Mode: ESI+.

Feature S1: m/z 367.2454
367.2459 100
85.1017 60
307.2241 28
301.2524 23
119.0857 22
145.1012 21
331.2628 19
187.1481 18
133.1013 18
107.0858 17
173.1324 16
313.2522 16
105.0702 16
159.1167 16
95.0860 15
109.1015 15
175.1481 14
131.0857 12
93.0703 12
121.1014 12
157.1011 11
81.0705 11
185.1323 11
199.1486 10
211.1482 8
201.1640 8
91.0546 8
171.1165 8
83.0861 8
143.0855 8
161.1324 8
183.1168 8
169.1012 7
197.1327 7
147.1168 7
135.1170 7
Ion formula C19H36NaO5+; adduct and structure open. This ion alone may not settle the call. RT = 610 s.
Fragment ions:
- 81.0705 = C6H9+
- 83.0861 = C6H11+
- 85.1017 = C6H13+
- 91.0546 = C7H7+
- 93.0703 = C7H9+
- 95.0860 = C7H11+
- 105.0702 = C8H9+
- 107.0858 = C8H11+
- 109.1015 = C8H13+
- 119.0857 = C9H11+
- 121.1014 = C9H13+
- 131.0857 = C10H11+
- 133.1013 = C10H13+
- 135.1170 = C10H15+
- 143.0855 = C11H11+
- 145.1012 = C11H13+
- 147.1168 = C11H15+
- 157.1011 = C12H13+
- 159.1167 = C12H15+
- 161.1324 = C12H17+
- 169.1012 = C13H13+
- 171.1165 = C13H15+
- 173.1324 = C13H17+
- 175.1481 = C13H19+
- 183.1168 = C14H15+
- 185.1323 = C14H17+
- 187.1481 = C14H19+
- 197.1327 = C15H17+
- 199.1486 = C15H19+
- 201.1640 = C15H21+
- 211.1482 = C16H19+
- 307.2241 = C17H32NaO3+
- 367.2459 = precursor

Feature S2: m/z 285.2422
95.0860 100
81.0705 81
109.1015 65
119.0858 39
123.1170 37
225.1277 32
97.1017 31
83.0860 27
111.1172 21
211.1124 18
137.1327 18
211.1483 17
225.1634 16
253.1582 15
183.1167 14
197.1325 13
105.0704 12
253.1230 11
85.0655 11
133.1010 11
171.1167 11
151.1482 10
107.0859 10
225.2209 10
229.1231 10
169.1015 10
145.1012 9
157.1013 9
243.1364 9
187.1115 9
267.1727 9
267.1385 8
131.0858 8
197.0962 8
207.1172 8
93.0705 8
Ion formula C17H33O3+; adduct and structure open. RT = 610 s.
Fragment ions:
- 81.0705 = C6H9+
- 83.0860 = C6H11+
- 85.0655 = C5H9O+
- 93.0705 = C7H9+
- 95.0860 = C7H11+
- 97.1017 = C7H13+
- 105.0704 = C8H9+
- 107.0859 = C8H11+
- 109.1015 = C8H13+
- 111.1172 = C8H15+
- 119.0858 = C9H11+
- 123.1170 = C9H15+
- 131.0858 = C10H11+
- 133.1010 = C10H13+
- 137.1327 = C10H17+
- 145.1012 = C11H13+
- 151.1482 = C11H19+

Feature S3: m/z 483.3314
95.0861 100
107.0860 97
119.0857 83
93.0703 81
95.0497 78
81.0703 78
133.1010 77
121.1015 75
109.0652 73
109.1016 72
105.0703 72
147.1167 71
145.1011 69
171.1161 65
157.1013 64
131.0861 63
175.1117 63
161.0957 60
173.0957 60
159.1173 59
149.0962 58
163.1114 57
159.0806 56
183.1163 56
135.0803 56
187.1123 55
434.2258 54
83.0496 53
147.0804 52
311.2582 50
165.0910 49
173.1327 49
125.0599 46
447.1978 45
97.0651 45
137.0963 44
C27H47O7+; most likely C27H46O7 as [M+H]+. No structure assigned. RT = 611 s.
Fragment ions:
- 81.0703 = C6H9+
- 83.0496 = C5H7O+
- 93.0703 = C7H9+
- 95.0497 = C6H7O+
- 95.0861 = C7H11+
- 97.0651 = C6H9O+
- 105.0703 = C8H9+
- 107.0860 = C8H11+
- 109.0652 = C7H9O+
- 109.1016 = C8H13+
- 119.0857 = C9H11+
- 121.1015 = C9H13+
- 125.0599 = C7H9O2+
- 131.0861 = C10H11+
- 133.1010 = C10H13+
- 135.0803 = C9H11O+
- 137.0963 = C9H13O+
- 145.1011 = C11H13+
- 147.0804 = C10H11O+
- 147.1167 = C11H15+
- 149.0962 = C10H13O+
- 157.1013 = C12H13+
- 159.0806 = C11H11O+
- 159.1173 = C12H15+
- 161.0957 = C11H13O+
- 163.1114 = C11H15O+
- 165.0910 = C10H13O2+
- 173.0957 = C12H13O+
- 173.1327 = C13H17+
- 175.1117 = C12H15O+
- 187.1123 = C13H15O+
- 311.2582 = C19H35O3+

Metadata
Source given for the study: environmental samples
Mass spectrometer: Q Exactive
Preparation in this study: Seawater dissolved organic matter extracted by solid-phase extraction on PPL cartridges; analysed by LC-MS on a Q Exactive.
Setting: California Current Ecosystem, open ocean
Material: seawater dissolved organic matter
Extract: solid-phase extraction, PPL cartridge
Data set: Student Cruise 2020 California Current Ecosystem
Tags: DOM, Ocean, CCE
